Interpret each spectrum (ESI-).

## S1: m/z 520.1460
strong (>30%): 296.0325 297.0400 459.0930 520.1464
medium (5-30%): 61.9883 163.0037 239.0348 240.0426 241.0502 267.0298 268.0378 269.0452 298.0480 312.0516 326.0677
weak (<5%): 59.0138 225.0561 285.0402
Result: Tentative composition C24H26NO12-. CE 27.5.
Annotated peaks: 520.1464: precursor; 459.0930: C22H19O11- loss of C2H7NO; 326.0677: C17H12NO6- loss of C7H14O6; 312.0516: C16H10NO6-; 297.0400: C16H9O6-; 285.0402: C15H9O6-; 269.0452: C15H9O5-; 268.0378: C15H8O5-•; 241.0502: C14H9O4-; 225.0561: C14H9O3-; 59.0138: C2H3O2-

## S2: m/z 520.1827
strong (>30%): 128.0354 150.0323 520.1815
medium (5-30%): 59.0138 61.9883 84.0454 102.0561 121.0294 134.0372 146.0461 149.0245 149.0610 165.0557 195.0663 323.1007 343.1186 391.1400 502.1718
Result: The ion is C25H30NO11-. CE 27.5.
Annotated peaks: 520.1815: precursor; 502.1718: C25H28NO10- loss of H2O; 391.1400: C20H23O8- loss of C5H7NO3; 343.1186: C19H19O6- loss of C6H11NO5; 195.0663: C10H11O4-; 165.0557: C9H9O3-; 150.0323: C8H6O3-•; 149.0610: C9H9O2-; 149.0245: C8H5O3-; 146.0461: C5H8NO4-; 128.0354: C5H6NO3-; 121.0294: C7H5O2-; 102.0561: C4H8NO2-; 84.0454: C4H6NO-; 59.0138: C2H3O2-

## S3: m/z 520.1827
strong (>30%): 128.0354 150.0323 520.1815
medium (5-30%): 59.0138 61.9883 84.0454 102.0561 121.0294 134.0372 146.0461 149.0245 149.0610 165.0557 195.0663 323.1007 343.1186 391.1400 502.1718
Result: The ion is C25H30NO11-. CE 27.5.
Annotated peaks: 520.1815: precursor; 502.1718: C25H28NO10- loss of H2O; 391.1400: C20H23O8- loss of C5H7NO3; 343.1186: C19H19O6- loss of C6H11NO5; 195.0663: C10H11O4-; 165.0557: C9H9O3-; 150.0323: C8H6O3-•; 149.0610: C9H9O2-; 149.0245: C8H5O3-; 146.0461: C5H8NO4-; 128.0354: C5H6NO3-; 121.0294: C7H5O2-; 102.0561: C4H8NO2-; 84.0454: C4H6NO-; 59.0138: C2H3O2-

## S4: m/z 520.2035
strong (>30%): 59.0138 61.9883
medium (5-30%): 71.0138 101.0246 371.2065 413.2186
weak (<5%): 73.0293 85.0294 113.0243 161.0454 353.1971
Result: Formula only (level 4): ion C22H34NO13-; adduct uncertain. CE 27.5.
Annotated peaks: 413.2186: C21H33O8- loss of CHNO5; 101.0246: C4H5O3-; 73.0293: C3H5O2-; 71.0138: C3H3O2-; 59.0138: C2H3O2-

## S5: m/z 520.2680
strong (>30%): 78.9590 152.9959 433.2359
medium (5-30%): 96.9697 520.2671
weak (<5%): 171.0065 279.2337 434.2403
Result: Ion C24H43NO9P-, likely [M-H]- of C24H44NO9P; structure open. Class: Glycerophospholipids. CE 27.5.
Annotated peaks: 520.2671: precursor; 433.2359: C21H38O7P- loss of C3H5NO2; 152.9959: C3H6O5P-; 96.9697: H2O4P-; 78.9590: O3P-

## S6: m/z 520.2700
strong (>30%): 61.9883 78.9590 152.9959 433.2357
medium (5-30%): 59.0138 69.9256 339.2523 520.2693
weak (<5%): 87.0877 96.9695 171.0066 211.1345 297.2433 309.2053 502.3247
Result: The ion is C24H43NO9P-. CE 27.5.
Annotated peaks: 520.2693: precursor; 433.2357: C21H38O7P- loss of C3H5NO2; 152.9959: C3H6O5P-; 96.9695: H2O4P-; 78.9590: O3P-; 59.0138: C2H3O2-

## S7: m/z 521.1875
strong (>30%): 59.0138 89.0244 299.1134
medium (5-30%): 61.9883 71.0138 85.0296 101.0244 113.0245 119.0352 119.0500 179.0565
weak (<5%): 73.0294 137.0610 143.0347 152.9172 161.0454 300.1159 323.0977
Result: The ion is C22H33O14-. CE 27.5.
Annotated peaks: 299.1134: C14H19O7-; 179.0565: C6H11O6-; 161.0454: C6H9O5-; 119.0500: C8H7O-; 119.0352: C4H7O4-; 113.0245: C5H5O3-; 101.0244: C4H5O3-; 89.0244: C3H5O3-; 85.0296: C4H5O2-; 71.0138: C3H3O2-; 59.0138: C2H3O2-

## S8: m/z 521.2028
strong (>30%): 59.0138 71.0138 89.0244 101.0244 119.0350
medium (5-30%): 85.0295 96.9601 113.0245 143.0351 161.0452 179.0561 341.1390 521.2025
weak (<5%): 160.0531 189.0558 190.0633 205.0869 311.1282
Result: Level 3: related to the [M-H]- ion of 2-(4-Methoxyphenyl)ethyl 6-O-alpha-L-arabinopyranosyl-beta-D-glucopyranoside, COc1ccc(CCOC2OC(COC3OCC(O)C(O)C3O)C(O)C(O)C2O)cc1, with +C6H4 (+76.0313 Da). Ion C26H33O11-, neutral C26H34O11. Treat the relationship as a lead only. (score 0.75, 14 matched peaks). CE 27.5.
Annotated peaks: 521.2025: precursor; 189.0558: C11H9O3-; 143.0351: C6H7O4-; 119.0350: C4H7O4-; 113.0245: C5H5O3-; 101.0244: C4H5O3-; 89.0244: C3H5O3-; 85.0295: C4H5O2-; 71.0138: C3H3O2-; 59.0138: C2H3O2-

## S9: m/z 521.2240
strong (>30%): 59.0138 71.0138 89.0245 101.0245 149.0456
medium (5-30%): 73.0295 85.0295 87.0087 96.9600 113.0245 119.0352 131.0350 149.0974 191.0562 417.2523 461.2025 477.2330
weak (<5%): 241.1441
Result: The ion is C23H37O13-. CE 27.5.
Annotated peaks: 461.2025: C21H33O11- loss of C2H4O2; 241.1441: C13H21O4-; 191.0562: C7H11O6-; 149.0974: C10H13O-; 149.0456: C5H9O5-; 131.0350: C5H7O4-; 119.0352: C4H7O4-; 113.0245: C5H5O3-; 101.0245: C4H5O3-; 89.0245: C3H5O3-; 87.0087: C3H3O3-; 85.0295: C4H5O2-; 73.0295: C3H5O2-; 71.0138: C3H3O2-; 59.0138: C2H3O2-

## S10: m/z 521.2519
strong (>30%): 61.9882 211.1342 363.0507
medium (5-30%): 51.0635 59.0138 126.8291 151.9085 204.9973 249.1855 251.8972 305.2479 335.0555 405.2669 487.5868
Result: Unknown. CE 27.5.

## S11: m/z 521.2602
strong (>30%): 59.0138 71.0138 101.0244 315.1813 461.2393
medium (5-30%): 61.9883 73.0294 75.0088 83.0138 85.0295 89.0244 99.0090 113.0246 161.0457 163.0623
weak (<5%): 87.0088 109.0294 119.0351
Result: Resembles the [M+HCOO]- spectrum of a known compound (CC1=CCC(C(C)(C)OC2OC(COC3OC(C)C(O)C(O)C3O)C(O)C(O)C2O)CC1, m/z 507.2447); the precursor differs by +CH2. Likely C23H40O10, observed as [M+HCOO]-. Likely change: one more CH2 (methylated form or homolog). Treat the relationship as a lead only. CE 27.5.
Annotated peaks: 461.2393: C22H37O10- loss of C2H4O2; 315.1813: C16H27O6-; 163.0623: C6H11O5-; 161.0457: C6H9O5-; 119.0351: C4H7O4-; 113.0246: C5H5O3-; 109.0294: C6H5O2-; 101.0244: C4H5O3-; 99.0090: C4H3O3-; 89.0244: C3H5O3-; 87.0088: C3H3O3-; 85.0295: C4H5O2-; 83.0138: C4H3O2-; 75.0088: C2H3O3-; 73.0294: C3H5O2-; 71.0138: C3H3O2-; 59.0138: C2H3O2-

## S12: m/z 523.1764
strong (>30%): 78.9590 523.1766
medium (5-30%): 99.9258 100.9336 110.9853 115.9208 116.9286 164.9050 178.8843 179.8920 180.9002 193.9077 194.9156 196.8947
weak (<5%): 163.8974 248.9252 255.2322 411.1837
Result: Unassigned. CE 27.5.

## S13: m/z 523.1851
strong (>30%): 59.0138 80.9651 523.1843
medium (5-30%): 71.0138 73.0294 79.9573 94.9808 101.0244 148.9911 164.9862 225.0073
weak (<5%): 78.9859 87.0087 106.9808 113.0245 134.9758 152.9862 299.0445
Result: Ion C22H35O12S-, likely [M-H]- of C22H36O12S; structure open. CE 27.5.
Annotated peaks: 523.1843: precursor; 299.0445: C9H15O9S-; 225.0073: C6H9O7S-; 164.9862: C4H5O5S-; 152.9862: C3H5O5S-; 148.9911: C4H5O4S-; 134.9758: C3H3O4S-; 113.0245: C5H5O3-; 106.9808: C2H3O3S-; 101.0244: C4H5O3-; 94.9808: CH3O3S-; 87.0087: C3H3O3-; 80.9651: HO3S-; 78.9859: CH3O2S-; 73.0294: C3H5O2-; 71.0138: C3H3O2-; 59.0138: C2H3O2-

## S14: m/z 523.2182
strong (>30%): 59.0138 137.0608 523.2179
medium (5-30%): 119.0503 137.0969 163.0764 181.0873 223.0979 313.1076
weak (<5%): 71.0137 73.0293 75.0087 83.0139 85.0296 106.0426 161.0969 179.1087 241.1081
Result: Ion C26H35O11-, likely [M-H]- of C26H36O11; structure open. CE 27.5.
Annotated peaks: 523.2179: precursor; 313.1076: C18H17O5-; 223.0979: C12H15O4-; 181.0873: C10H13O3-; 179.1087: C11H15O2-; 163.0764: C10H11O2-; 161.0969: C11H13O-; 137.0969: C9H13O-; 137.0608: C8H9O2-; 119.0503: C8H7O-; 59.0138: C2H3O2-

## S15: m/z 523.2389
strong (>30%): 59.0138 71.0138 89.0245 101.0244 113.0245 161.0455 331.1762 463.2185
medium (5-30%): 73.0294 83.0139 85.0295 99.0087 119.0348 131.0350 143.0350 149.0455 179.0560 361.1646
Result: The ion is C23H39O13-. CE 27.5.
Annotated peaks: 463.2185: C21H35O11- loss of C2H4O2; 331.1762: C16H27O7- loss of C7H12O6; 179.0560: C6H11O6-; 161.0455: C6H9O5-; 149.0455: C5H9O5-; 143.0350: C6H7O4-; 131.0350: C5H7O4-; 119.0348: C4H7O4-; 113.0245: C5H5O3-; 101.0244: C4H5O3-; 99.0087: C4H3O3-; 89.0245: C3H5O3-; 85.0295: C4H5O2-; 83.0139: C4H3O2-; 73.0294: C3H5O2-; 71.0138: C3H3O2-; 59.0138: C2H3O2-

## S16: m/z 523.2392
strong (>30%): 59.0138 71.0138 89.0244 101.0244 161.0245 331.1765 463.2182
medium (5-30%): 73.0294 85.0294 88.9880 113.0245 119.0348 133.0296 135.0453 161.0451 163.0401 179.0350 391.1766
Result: Ion C23H39O13-, likely [M+CH3COO]- of C21H36O11; structure open. CE 27.5.
Annotated peaks: 463.2182: C21H35O11- loss of C2H4O2; 391.1766: C21H27O7- loss of C2H12O6; 331.1765: C16H27O7- loss of C7H12O6; 179.0350: C9H7O4-; 163.0401: C9H7O3-; 161.0451: C6H9O5-; 161.0245: C9H5O3-; 135.0453: C8H7O2-; 133.0296: C8H5O2-; 119.0348: C4H7O4-; 113.0245: C5H5O3-; 101.0244: C4H5O3-; 89.0244: C3H5O3-; 88.9880: C2HO4-; 85.0294: C4H5O2-; 73.0294: C3H5O2-; 71.0138: C3H3O2-; 59.0138: C2H3O2-

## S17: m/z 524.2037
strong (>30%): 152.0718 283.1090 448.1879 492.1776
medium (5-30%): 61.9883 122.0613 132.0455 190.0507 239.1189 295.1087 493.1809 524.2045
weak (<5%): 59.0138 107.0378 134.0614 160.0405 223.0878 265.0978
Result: Ion C27H30N3O8-, likely [M-H]- of C27H31N3O8; structure open. CE 27.5.
Annotated peaks: 524.2045: precursor; 492.1776: C26H26N3O7- loss of CH4O; 448.1879: C25H26N3O5- loss of C2H4O3; 295.1087: C17H15N2O3-; 283.1090: C16H15N2O3-; 239.1189: C15H15N2O-; 223.0878: C14H11N2O-; 190.0507: C10H8NO3-; 160.0405: C9H6NO2-; 152.0718: C8H10NO2-; 134.0614: C8H8NO-; 132.0455: C8H6NO-; 122.0613: C7H8NO-

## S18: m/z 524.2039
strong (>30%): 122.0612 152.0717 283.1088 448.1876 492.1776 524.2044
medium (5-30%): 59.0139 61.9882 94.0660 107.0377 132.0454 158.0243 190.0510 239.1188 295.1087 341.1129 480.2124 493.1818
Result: Ion C27H30N3O8-, likely [M-H]- of C27H31N3O8; structure open. CE 27.5.
Annotated peaks: 524.2044: precursor; 492.1776: C26H26N3O7- loss of CH4O; 448.1876: C25H26N3O5- loss of C2H4O3; 295.1087: C17H15N2O3-; 283.1088: C16H15N2O3-; 239.1188: C15H15N2O-; 190.0510: C10H8NO3-; 152.0717: C8H10NO2-; 132.0454: C8H6NO-; 122.0612: C7H8NO-; 94.0660: C6H8N-; 59.0139: C2H3O2-

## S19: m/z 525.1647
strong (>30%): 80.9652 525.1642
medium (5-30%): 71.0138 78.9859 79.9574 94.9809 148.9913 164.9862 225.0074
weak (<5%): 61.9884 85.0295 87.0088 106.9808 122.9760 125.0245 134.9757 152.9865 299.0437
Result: Ion C21H33O13S-, likely [M-H]- of C21H34O13S; structure open. CE 27.5.
Annotated peaks: 525.1642: precursor; 299.0437: C9H15O9S-; 225.0074: C6H9O7S-; 164.9862: C4H5O5S-; 152.9865: C3H5O5S-; 148.9913: C4H5O4S-; 134.9757: C3H3O4S-; 125.0245: C6H5O3-; 122.9760: C2H3O4S-; 106.9808: C2H3O3S-; 94.9809: CH3O3S-; 87.0088: C3H3O3-; 85.0295: C4H5O2-; 80.9652: HO3S-; 78.9859: CH3O2S-; 71.0138: C3H3O2-

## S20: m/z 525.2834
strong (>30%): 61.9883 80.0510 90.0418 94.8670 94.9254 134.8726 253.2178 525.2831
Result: No confident match or formula. CE 27.5.

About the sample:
Source given for the study: Rostellularia procumbens
Acquired on: Q Exactive
Project: Reference metabolome of Rostellularia procumbens, several tissues, redundant spectra removed
